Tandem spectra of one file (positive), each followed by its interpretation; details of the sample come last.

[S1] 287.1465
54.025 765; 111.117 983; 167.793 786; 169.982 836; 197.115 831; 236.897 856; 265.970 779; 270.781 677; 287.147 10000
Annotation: Unknown. Observed at 1865 s.

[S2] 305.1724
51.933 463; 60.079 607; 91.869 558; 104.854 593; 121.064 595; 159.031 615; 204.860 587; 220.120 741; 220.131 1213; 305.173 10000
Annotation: Unassigned. Observed at 1926 s.

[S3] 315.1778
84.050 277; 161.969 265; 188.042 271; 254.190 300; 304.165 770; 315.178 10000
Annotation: Unknown. Observed at 1884 s.

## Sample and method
Listed for the study as a whole: Synechococcus, environmental samples
Instrument: Q Exactive HF
Preparation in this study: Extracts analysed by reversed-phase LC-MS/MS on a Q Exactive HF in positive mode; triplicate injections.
Method: positive mode LC-MS/MS, Q Exactive HF
Material: marine dissolved organic matter
Dataset: DOM Interlab-LCMS 2021 - Lab24
